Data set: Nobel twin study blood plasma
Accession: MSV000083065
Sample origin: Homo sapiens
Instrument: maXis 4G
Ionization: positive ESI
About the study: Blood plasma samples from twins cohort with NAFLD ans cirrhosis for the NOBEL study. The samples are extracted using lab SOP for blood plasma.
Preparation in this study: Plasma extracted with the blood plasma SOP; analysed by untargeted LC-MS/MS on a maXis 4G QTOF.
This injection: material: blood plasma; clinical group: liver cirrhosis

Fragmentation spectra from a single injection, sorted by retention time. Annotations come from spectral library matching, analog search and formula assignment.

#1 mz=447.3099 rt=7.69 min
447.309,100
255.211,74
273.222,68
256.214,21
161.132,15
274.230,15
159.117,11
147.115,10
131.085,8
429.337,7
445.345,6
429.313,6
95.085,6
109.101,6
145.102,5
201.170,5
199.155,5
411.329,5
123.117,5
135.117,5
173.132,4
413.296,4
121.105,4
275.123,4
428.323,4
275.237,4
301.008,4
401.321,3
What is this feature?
Ion C27H43O5+, likely [M+H]+ of C27H42O5; structure open. (p = 0.93).
Structure candidates for C27H42O5 [M+H]+, most likely first: CC1COC2(OC3CC4C5CCC6CC(O)CCC6(C)C5CCC4(C)C3C2C)C(O)C1=O (0.30); CC1C2C(CC3C4CCC5CC(O)CCC5(C)C4CCC32C)OC12CCC(C(=O)O)CO2 (in silico) (0.04); none of these (0.66)
Peaks: 95.085 = C7H11+; 109.101 = C8H13+; 123.117 = C9H15+; 131.085 = C10H11+; 135.117 = C10H15+; 145.102 = C11H13+; 159.117 = C12H15+; 161.132 = C12H17+; 173.132 = C13H17+; 255.211 = C19H27+; 273.222 = C19H29O+; 274.230 = C19H30O+•; 275.237 = C19H31O+; 447.309 = C27H43O5+ (precursor)

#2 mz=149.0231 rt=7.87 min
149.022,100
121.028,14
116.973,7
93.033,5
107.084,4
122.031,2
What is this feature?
Composition C8H5O3+; not identified further. (p = 1.00).
Peaks: 93.033 = C6H5O+ (loss of C2O2); 121.028 = C7H5O2+ (loss of CO); 149.022 = C8H5O3+ (precursor)

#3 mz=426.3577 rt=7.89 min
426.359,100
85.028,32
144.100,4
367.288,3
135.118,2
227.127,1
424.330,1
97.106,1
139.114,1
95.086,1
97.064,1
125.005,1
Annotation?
Lipid CAR 18:1 (C25H47NO4, [M+H]+), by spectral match. Class: acylcarnitine.
Peaks: 85.028 = C4H5O2+; 95.086 = C7H11+; 135.118 = C10H15+; 426.359 = C25H48NO4+ (precursor)

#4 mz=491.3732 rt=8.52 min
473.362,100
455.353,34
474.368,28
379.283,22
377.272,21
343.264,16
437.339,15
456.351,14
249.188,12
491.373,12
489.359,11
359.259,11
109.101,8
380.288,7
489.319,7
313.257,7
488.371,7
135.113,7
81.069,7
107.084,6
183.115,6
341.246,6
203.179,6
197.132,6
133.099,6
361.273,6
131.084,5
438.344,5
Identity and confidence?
Composition C30H51O5+; not identified further. (p = 0.99).
Peaks: 81.069 = C6H9+; 109.101 = C8H13+; 197.132 = C15H17+; 203.179 = C15H23+; 343.264 = C23H35O2+; 359.259 = C23H35O3+; 361.273 = C23H37O3+; 379.283 = C23H39O4+; 455.353 = C30H47O3+ (loss of 2 H2O); 473.362 = C30H49O4+ (loss of H2O); 491.373 = C30H51O5+ (precursor)

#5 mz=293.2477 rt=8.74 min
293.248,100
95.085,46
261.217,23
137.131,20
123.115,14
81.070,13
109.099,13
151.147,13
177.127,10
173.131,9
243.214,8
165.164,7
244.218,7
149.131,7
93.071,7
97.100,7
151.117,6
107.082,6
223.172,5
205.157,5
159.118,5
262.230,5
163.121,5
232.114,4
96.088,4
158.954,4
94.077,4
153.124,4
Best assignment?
Composition C19H33O2+; not identified further. (p = 0.99).
Peaks: 81.070 = C6H9+; 93.071 = C7H9+; 95.085 = C7H11+; 137.131 = C10H17+; 149.131 = C11H17+; 151.147 = C11H19+; 165.164 = C12H21+; 177.127 = C12H17O+; 244.218 = C18H28+•; 262.230 = C18H30O+•; 293.248 = C19H33O2+ (precursor)

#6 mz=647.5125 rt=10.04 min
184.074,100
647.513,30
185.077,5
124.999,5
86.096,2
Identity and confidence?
Ion C35H72N2O6P+, likely [M+H]+ of C35H71N2O6P; structure open. Likely class: Sphingolipids. (p = 1.00).
Peaks: 124.999 = C2H6O4P+; 184.074 = C5H15NO4P+; 647.513 = C35H72N2O6P+ (precursor)

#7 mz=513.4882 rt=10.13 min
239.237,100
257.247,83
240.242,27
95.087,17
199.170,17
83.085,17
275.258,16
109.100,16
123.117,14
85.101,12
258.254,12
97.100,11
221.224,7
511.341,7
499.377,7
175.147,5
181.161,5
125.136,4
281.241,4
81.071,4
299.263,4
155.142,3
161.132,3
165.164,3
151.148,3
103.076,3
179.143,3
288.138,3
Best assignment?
Composition C32H65O4+; not identified further. (p = 1.00).
Peaks: 83.085 = C6H11+; 85.101 = C6H13+; 123.117 = C9H15+; 175.147 = C13H19+; 199.170 = C12H23O2+; 239.237 = C16H31O+; 257.247 = C16H33O2+; 275.258 = C16H35O3+

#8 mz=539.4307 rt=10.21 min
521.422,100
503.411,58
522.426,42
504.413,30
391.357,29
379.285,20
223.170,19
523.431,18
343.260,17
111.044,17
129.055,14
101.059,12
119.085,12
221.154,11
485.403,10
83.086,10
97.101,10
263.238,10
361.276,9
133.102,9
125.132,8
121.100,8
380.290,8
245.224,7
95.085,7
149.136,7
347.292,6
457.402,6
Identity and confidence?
Tentative composition C32H59O6+. (p = 0.77).
Structure candidates for C32H58O6 [M+H]+, most likely first: 13,20-dioxodotriacontanedioic acid, O=C(O)CCCCCCCCCCCC(=O)CCCCCCC(=O)CCCCCCCCCCCC(=O)O (0.10); none of these (0.90)
Peaks: 83.086 = C6H11+; 95.085 = C7H11+; 97.101 = C7H13+; 101.059 = C5H9O2+; 111.044 = C6H7O2+; 119.085 = C9H11+; 121.100 = C9H13+; 125.132 = C9H17+; 129.055 = C6H9O3+; 133.102 = C10H13+; 221.154 = C14H21O2+; 223.170 = C14H23O2+; 379.285 = C23H39O4+; 391.357 = C26H47O2+; 503.411 = C32H55O4+ (loss of 2 H2O); 521.422 = C32H57O5+ (loss of H2O)

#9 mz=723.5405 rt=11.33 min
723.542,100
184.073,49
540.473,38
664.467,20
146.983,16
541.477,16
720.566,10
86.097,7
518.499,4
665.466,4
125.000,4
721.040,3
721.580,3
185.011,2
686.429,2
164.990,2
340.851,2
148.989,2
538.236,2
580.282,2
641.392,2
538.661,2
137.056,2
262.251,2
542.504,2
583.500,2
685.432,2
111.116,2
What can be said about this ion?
Composition C39H77N2NaO6P+; not identified further. Likely class: Sphingolipids. (p = 0.99).
Peaks: 86.097 = C5H12N+; 146.983 = C2H5NaO4P+; 540.473 = C34H63NNaO2+; 664.467 = C36H68NNaO6P+ (loss of C3H9N); 723.542 = C39H77N2NaO6P+ (precursor)

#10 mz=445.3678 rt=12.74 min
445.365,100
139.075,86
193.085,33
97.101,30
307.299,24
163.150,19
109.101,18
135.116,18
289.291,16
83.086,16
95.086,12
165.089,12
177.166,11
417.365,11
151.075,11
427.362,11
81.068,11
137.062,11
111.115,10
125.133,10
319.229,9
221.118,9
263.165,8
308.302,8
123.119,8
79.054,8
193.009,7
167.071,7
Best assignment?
Composition C29H49O3+; not identified further. (p = 0.96).
Peaks: 79.054 = C6H7+; 83.086 = C6H11+; 95.086 = C7H11+; 97.101 = C7H13+; 109.101 = C8H13+; 125.133 = C9H17+; 135.116 = C10H15+; 139.075 = C8H11O2+; 151.075 = C9H11O2+; 167.071 = C9H11O3+; 193.085 = C11H13O3+; 221.118 = C13H17O3+; 307.299 = C21H39O+; 445.365 = C29H49O3+ (precursor)

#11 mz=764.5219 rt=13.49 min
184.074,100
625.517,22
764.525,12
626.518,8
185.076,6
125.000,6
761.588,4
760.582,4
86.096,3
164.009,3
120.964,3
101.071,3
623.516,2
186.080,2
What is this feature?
Composition C41H76NNaO8P+; not identified further. Likely class: Glycerophospholipids. Another ion of the same compound would help confirm this. (p = 0.93)

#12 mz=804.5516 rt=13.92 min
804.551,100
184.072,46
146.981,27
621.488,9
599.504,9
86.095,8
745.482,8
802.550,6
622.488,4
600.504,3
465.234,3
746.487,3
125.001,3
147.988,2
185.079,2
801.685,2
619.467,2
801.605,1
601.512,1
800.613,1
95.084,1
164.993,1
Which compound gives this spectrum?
Composition C44H80NNaO8P+; not identified further. Likely class: Glycerophospholipids. (p = 0.98).
Peaks: 86.095 = C5H12N+; 599.504 = C39H67O4+; 621.488 = C41H65O4+; 804.551 = C44H80NNaO8P+ (precursor)
